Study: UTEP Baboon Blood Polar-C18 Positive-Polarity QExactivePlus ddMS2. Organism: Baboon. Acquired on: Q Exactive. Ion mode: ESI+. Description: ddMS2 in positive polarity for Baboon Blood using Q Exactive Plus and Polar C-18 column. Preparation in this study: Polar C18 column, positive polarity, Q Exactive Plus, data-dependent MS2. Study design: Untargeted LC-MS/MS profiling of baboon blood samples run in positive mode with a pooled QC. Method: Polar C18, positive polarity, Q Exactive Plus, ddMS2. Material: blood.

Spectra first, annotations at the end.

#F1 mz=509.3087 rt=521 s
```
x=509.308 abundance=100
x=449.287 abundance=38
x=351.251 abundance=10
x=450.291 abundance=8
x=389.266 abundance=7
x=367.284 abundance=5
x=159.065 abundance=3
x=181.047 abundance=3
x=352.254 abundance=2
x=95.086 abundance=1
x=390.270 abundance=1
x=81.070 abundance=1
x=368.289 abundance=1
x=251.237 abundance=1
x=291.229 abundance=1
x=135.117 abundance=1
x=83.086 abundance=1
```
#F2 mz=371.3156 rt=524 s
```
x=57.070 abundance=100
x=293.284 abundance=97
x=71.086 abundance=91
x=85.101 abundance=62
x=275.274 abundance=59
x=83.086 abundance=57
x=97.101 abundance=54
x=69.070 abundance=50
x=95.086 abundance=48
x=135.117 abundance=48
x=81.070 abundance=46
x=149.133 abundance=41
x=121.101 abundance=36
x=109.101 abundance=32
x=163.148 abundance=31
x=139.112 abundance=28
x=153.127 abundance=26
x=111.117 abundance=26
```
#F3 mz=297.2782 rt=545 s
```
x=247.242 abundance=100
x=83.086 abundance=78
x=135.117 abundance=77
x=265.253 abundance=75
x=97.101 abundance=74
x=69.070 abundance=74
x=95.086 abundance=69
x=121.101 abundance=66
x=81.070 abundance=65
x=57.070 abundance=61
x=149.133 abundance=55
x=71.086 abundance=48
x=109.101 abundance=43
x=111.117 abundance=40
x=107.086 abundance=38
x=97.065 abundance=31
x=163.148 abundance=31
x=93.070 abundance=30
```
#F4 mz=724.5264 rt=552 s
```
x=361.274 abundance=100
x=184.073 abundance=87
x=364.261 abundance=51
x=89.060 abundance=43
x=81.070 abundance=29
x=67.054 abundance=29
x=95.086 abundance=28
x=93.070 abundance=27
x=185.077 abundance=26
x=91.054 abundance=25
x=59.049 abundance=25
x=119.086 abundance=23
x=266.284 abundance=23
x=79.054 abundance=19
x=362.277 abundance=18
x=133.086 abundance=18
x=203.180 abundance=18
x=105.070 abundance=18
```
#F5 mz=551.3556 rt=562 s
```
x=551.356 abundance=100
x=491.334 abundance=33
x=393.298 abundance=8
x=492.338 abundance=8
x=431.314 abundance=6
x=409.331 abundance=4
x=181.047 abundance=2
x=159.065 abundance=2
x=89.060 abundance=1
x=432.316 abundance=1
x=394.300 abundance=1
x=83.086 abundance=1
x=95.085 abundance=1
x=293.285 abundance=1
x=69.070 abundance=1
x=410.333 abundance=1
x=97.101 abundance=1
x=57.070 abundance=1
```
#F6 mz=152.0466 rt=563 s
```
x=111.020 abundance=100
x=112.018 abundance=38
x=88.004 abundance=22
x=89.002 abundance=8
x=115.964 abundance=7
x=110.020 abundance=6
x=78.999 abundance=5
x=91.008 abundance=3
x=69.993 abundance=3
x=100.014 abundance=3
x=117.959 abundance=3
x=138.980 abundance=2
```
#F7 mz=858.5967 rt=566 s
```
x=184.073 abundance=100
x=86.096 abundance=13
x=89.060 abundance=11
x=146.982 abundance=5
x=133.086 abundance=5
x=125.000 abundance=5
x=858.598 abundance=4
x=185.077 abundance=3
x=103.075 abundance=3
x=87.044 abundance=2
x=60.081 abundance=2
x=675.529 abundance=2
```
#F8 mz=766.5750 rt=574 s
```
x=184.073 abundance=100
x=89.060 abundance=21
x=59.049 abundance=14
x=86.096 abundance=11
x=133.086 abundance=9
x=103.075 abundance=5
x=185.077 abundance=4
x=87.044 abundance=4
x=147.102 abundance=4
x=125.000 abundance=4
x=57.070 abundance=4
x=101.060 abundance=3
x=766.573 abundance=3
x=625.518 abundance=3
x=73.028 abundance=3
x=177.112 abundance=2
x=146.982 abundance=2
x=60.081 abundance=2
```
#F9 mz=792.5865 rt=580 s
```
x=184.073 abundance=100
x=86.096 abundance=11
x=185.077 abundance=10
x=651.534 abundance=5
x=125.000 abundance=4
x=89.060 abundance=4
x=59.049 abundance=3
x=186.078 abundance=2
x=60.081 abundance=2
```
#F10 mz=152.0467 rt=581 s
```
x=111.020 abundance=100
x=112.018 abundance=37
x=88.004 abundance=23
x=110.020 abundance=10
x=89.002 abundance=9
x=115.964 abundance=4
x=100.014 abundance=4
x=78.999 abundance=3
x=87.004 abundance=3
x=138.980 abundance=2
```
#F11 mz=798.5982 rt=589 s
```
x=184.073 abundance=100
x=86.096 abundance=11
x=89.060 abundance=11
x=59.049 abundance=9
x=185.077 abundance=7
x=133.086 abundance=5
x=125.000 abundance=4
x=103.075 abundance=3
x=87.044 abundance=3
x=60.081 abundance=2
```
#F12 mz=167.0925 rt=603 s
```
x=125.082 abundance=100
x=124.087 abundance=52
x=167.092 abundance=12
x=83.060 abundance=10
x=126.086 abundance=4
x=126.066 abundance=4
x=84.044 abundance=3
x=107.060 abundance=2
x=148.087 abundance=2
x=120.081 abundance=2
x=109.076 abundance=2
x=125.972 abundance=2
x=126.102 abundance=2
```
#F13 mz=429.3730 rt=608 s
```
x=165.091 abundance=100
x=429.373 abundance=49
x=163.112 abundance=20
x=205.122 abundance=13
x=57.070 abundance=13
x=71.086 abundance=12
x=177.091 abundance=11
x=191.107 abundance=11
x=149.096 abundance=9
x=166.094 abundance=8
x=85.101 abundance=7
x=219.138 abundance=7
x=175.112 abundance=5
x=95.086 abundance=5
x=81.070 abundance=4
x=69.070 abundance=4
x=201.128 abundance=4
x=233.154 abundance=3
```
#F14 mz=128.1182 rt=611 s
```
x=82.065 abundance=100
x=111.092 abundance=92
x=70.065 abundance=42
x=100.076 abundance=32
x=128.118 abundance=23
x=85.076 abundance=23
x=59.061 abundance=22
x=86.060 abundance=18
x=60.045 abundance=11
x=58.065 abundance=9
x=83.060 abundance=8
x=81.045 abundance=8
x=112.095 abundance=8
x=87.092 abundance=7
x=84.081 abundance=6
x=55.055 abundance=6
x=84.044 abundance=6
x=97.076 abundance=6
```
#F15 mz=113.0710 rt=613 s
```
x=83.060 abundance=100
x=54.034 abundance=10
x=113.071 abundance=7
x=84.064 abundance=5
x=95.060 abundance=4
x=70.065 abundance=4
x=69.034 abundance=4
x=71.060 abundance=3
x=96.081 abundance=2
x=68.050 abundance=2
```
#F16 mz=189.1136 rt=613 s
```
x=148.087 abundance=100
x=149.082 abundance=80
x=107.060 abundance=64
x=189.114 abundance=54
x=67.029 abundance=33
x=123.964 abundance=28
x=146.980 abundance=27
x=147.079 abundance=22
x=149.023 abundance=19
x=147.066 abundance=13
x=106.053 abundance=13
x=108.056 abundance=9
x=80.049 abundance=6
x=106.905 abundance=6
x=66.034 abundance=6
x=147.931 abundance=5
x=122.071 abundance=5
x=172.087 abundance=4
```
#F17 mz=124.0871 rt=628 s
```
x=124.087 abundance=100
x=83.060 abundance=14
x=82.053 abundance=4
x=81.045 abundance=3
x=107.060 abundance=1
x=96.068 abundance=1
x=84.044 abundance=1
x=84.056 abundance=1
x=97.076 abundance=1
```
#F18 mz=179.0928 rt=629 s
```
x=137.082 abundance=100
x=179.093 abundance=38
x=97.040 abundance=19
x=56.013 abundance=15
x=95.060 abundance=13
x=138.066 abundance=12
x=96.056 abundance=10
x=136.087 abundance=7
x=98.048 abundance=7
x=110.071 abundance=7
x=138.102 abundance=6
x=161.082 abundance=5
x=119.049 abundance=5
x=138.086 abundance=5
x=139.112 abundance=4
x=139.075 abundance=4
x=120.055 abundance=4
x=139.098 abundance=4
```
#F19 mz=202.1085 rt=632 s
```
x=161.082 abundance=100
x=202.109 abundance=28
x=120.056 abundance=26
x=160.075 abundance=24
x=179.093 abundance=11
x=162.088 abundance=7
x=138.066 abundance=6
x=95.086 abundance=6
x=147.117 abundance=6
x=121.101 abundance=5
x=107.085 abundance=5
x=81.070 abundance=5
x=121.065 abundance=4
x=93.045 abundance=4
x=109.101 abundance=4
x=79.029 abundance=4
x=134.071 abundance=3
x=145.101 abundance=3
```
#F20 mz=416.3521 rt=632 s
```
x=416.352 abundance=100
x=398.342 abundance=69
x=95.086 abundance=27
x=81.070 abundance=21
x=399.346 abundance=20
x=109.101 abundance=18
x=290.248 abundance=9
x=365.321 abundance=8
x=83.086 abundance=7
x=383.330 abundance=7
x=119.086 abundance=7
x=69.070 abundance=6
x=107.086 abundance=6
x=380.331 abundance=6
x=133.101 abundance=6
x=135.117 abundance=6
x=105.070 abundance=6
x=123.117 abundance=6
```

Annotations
F1 (509.3087): Likely formula C26H46O8 ([M+Na]+, ion C26H46NaO8+).
Assigned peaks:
m/z 159.065 C7H11O4+
m/z 181.047 C7H10NaO4+
m/z 351.251 C19H36NaO4+ (C7H10O4 lost)
m/z 367.284 C22H39O4+ (C4H7NaO4 lost)
m/z 389.266 C22H38NaO4+ (C4H8O4 lost)
m/z 449.287 C24H42NaO6+ (C2H4O2 lost)
m/z 509.308 C26H46NaO8+ precursor
Candidates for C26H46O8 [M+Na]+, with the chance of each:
CCCCCCC(CCCCCCCCCC(=O)OCC(COC(C)=O)OC(C)=O)OC(C)=O (in silico): 0.15
CCCCCC(CCCCCCCCCCC(=O)OCC(COC(C)=O)OC(C)=O)OC(C)=O (in silico): 0.05
none of these: 0.80
F2 (371.3156): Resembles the [M+H]+ spectrum of Methyl 12-hydroxyoctadecanoate (CCCCCCC(O)CCCCCCCCCCC(=O)OC, m/z 315.2894); the precursor differs by +C3H4O. So [M+H]+ of C22H42O4. The link is tentative.
Assigned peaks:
m/z 57.070 C4H9+
m/z 69.070 C5H9+
m/z 71.086 C5H11+
m/z 81.070 C6H9+
m/z 83.086 C6H11+
m/z 85.101 C6H13+
m/z 95.086 C7H11+
m/z 97.101 C7H13+
m/z 109.101 C8H13+
m/z 111.117 C8H15+
m/z 121.101 C9H13+
m/z 135.117 C10H15+
m/z 139.112 C9H15O+
m/z 149.133 C11H17+
m/z 153.127 C10H17O+
m/z 163.148 C12H19+
F3 (297.2782): Composition C19H37O2+; not identified further.
Assigned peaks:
m/z 57.070 C4H9+
m/z 69.070 C5H9+
m/z 71.086 C5H11+
m/z 81.070 C6H9+
m/z 83.086 C6H11+
m/z 93.070 C7H9+
m/z 95.086 C7H11+
m/z 97.065 C6H9O+
m/z 97.101 C7H13+
m/z 107.086 C8H11+ (C11H26O2 lost)
m/z 109.101 C8H13+ (C11H24O2 lost)
m/z 111.117 C8H15+ (C11H22O2 lost)
m/z 121.101 C9H13+ (C10H24O2 lost)
m/z 135.117 C10H15+ (C9H22O2 lost)
m/z 149.133 C11H17+ (C8H20O2 lost)
m/z 163.148 C12H19+ (C7H18O2 lost)
m/z 247.242 C18H31+ (CH6O2 lost)
m/z 265.253 C18H33O+ (CH4O lost)
F4 (724.5264): Composition C41H75NO7P+; not identified further.
Assigned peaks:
m/z 59.049 C3H7O+
m/z 67.054 C5H7+
m/z 79.054 C6H7+
m/z 81.070 C6H9+
m/z 91.054 C7H7+
m/z 93.070 C7H9+
m/z 95.086 C7H11+
m/z 105.070 C8H9+
m/z 119.086 C9H11+
m/z 184.073 C5H15NO4P+
m/z 203.180 C15H23+
m/z 266.284 C18H36N+
m/z 361.274 C23H37O3+
m/z 364.261 C18H39NO4P+
F5 (551.3556): Likely formula C29H52O8 ([M+Na]+, ion C29H52NaO8+). Confidence 1.00.
Assigned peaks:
m/z 159.065 C7H11O4+
m/z 181.047 C7H10NaO4+
m/z 393.298 C22H42NaO4+ (C7H10O4 lost)
m/z 409.331 C25H45O4+ (C4H7NaO4 lost)
m/z 431.314 C25H44NaO4+ (C4H8O4 lost)
m/z 491.334 C27H48NaO6+ (C2H4O2 lost)
m/z 551.356 C29H52NaO8+ precursor
F6 (152.0466): No confident match or formula.
F7 (858.5967): Likely formula C50H84NO8P ([M+H]+, ion C50H85NO8P+).
Assigned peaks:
m/z 86.096 C5H12N+
m/z 125.000 C2H6O4P+
m/z 184.073 C5H15NO4P+
m/z 858.598 C50H85NO8P+ precursor
F8 (766.5750): Composition C44H81NO7P+; not identified further. Class: Glycerophospholipids. Confidence 1.00.
Assigned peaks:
m/z 59.049 C3H7O+
m/z 86.096 C5H12N+
m/z 87.044 C4H7O2+
m/z 103.075 C5H11O2+
m/z 184.073 C5H15NO4P+
m/z 766.573 C44H81NO7P+ precursor
F9 (792.5865): [M+H]+ of PC O-38:6, C46H82NO7P (rule-based lipid annotation).
Assigned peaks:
m/z 86.096 C5H12N+
m/z 125.000 C2H6O4P+
m/z 184.073 C5H15NO4P+
F10 (152.0467): No confident match or formula.
F11 (798.5982): Composition C45H85NO8P+; not identified further. Confidence 0.99.
Assigned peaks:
m/z 59.049 C3H7O+
m/z 86.096 C5H12N+
m/z 125.000 C2H6O4P+
m/z 184.073 C5H15NO4P+
F12 (167.0925): Likely formula C7H10N4O ([M+H]+, ion C7H11N4O+). Class: Organonitrogen compounds.
Assigned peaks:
m/z 83.060 C4H7N2+ (C3H4N2O lost)
m/z 124.087 C6H10N3+ (HNCO lost)
m/z 125.082 C5H9N4+ (C2H2O lost)
m/z 126.066 C5H8N3O+ (C2H3N lost)
m/z 167.092 C7H11N4O+ precursor
Candidates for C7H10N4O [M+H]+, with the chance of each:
CC(=O)Nc1nc(C)nc(C)n1 (in silico): 0.06
CC(=O)Nc1nnc(C)c(C)n1 (in silico): 0.05
N-[6-(methylamino)pyrimidin-4-yl]acetamide, CNc1cc(NC(C)=O)ncn1: 0.04
none of these: 0.85
F13 (429.3730): Composition C29H49O2+; not identified further. Confidence 0.99.
Assigned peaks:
m/z 57.070 C4H9+
m/z 71.086 C5H11+
m/z 81.070 C6H9+
m/z 85.101 C6H13+
m/z 95.086 C7H11+
m/z 149.096 C10H13O+
m/z 163.112 C11H15O+
m/z 165.091 C10H13O2+
m/z 175.112 C12H15O+
m/z 177.091 C11H13O2+
m/z 191.107 C12H15O2+
m/z 205.122 C13H17O2+
m/z 219.138 C14H19O2+
m/z 429.373 C29H49O2+ precursor
F14 (128.1182): Composition C6H14N3+; not identified further. Confidence 1.00.
Assigned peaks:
m/z 55.055 C4H7+ (C2H7N3 lost)
m/z 58.065 C3H8N+ (C3H6N2 lost)
m/z 59.061 C2H7N2+ (C4H7N lost)
m/z 70.065 C4H8N+ (C2H6N2 lost)
m/z 82.065 C5H8N+ (CH6N2 lost)
m/z 83.060 C4H7N2+ (C2H7N lost)
m/z 84.081 C5H10N+ (CH4N2 lost)
m/z 85.076 C4H9N2+ (C2H5N lost)
m/z 87.092 C4H11N2+ (C2H3N lost)
m/z 97.076 C5H9N2+ (CH5N lost)
m/z 111.092 C6H11N2+ (NH3 lost)
m/z 128.118 C6H14N3+ precursor
F15 (113.0710): Composition C5H9N2O+; not identified further.
Assigned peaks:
m/z 54.034 C3H4N+ (C2H5NO lost)
m/z 70.065 C4H8N+ (HNCO lost)
m/z 83.060 C4H7N2+ (CH2O lost)
m/z 95.060 C5H7N2+ (H2O lost)
m/z 113.071 C5H9N2O+ precursor
Candidates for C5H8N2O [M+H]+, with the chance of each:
2H-pyrimidin-1-ylmethanol, OCN1C=CC=NC1: 0.24
N#CCCN1COC1 (in silico): 0.03
none of these: 0.73
F16 (189.1136): Composition C10H13N4+; not identified further. Confidence 0.97.
Assigned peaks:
m/z 66.034 C4H4N+ (C6H9N3 lost)
m/z 67.029 C3H3N2+ (C7H10N2 lost)
m/z 80.049 C5H6N+ (C5H7N3 lost)
m/z 106.053 C6H6N2+•
m/z 107.060 C6H7N2+ (C4H6N2 lost)
m/z 108.056 C5H6N3+ (C5H7N lost)
m/z 122.071 C6H8N3+ (C4H5N lost)
m/z 147.066 C7H7N4+ (C3H6 lost)
m/z 147.079 C8H9N3+•
m/z 148.087 C8H10N3+ (C2H3N lost)
m/z 149.082 C7H9N4+ (C3H4 lost)
m/z 172.087 C10H10N3+ (NH3 lost)
m/z 189.114 C10H13N4+ precursor
F17 (124.0871): Composition C6H10N3+; not identified further.
Assigned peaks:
m/z 81.045 C4H5N2+ (C2H5N lost)
m/z 83.060 C4H7N2+ (C2H3N lost)
m/z 97.076 C5H9N2+ (HCN lost)
m/z 107.060 C6H7N2+ (NH3 lost)
m/z 124.087 C6H10N3+ precursor
F18 (179.0928): Composition C8H11N4O+; not identified further. Confidence 0.97.
Assigned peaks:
m/z 56.013 C2H2NO+ (C6H9N3 lost)
m/z 95.060 C5H7N2+ (C3H4N2O lost)
m/z 96.056 C4H6N3+ (C4H5NO lost)
m/z 97.040 C4H5N2O+ (C4H6N2 lost)
m/z 110.071 C5H8N3+ (C3H3NO lost)
m/z 120.055 C6H6N3+ (C2H5NO lost)
m/z 136.087 C7H10N3+ (HNCO lost)
m/z 137.082 C6H9N4+ (C2H2O lost)
m/z 138.066 C6H8N3O+ (C2H3N lost)
m/z 161.082 C8H9N4+ (H2O lost)
m/z 179.093 C8H11N4O+ precursor
F19 (202.1085): Composition C10H12N5+; not identified further.
Assigned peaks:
m/z 81.070 C6H9+ (C4H3N5 lost)
m/z 120.056 C6H6N3+ (C4H6N2 lost)
m/z 160.075 C8H8N4+•
m/z 161.082 C8H9N4+ (C2H3N lost)
m/z 202.109 C10H12N5+ precursor
F20 (416.3521): Likely formula C27H45NO2 ([M+H]+, ion C27H46NO2+). Class: Steroids and steroid derivatives. Confidence 0.88.
Assigned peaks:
m/z 69.070 C5H9+
m/z 81.070 C6H9+
m/z 83.086 C6H11+
m/z 95.086 C7H11+
m/z 105.070 C8H9+
m/z 107.086 C8H11+
m/z 109.101 C8H13+
m/z 119.086 C9H11+
m/z 123.117 C9H15+
m/z 133.101 C10H13+
m/z 135.117 C10H15+
m/z 290.248 C19H32NO+ (C8H14O lost)
m/z 380.331 C27H42N+ (2 H2O lost)
m/z 398.342 C27H44NO+ (H2O lost)
m/z 416.352 C27H46NO2+ precursor
Candidates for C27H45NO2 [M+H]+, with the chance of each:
CC(C)CCCC(C)C1CCC2C3CCC4CC(=NO)C5OC5C4(C)C3CCC12C: 0.20
CC(C)CCCC(C)C1CCC2C3C(=NO)C=C4CC(O)CCC4(C)C3CCC12C: 0.16
CC(C)CCCC(C)C1CCC2C3C(C=NO)=C4CC(O)CCC4(C)C3CCC12C: 0.04
CC(C)CCCC(C)C1CCC2C3CC(=NO)C4CC(=O)CCC4(C)C3CCC12C (in silico): 0.04
none of these: 0.56
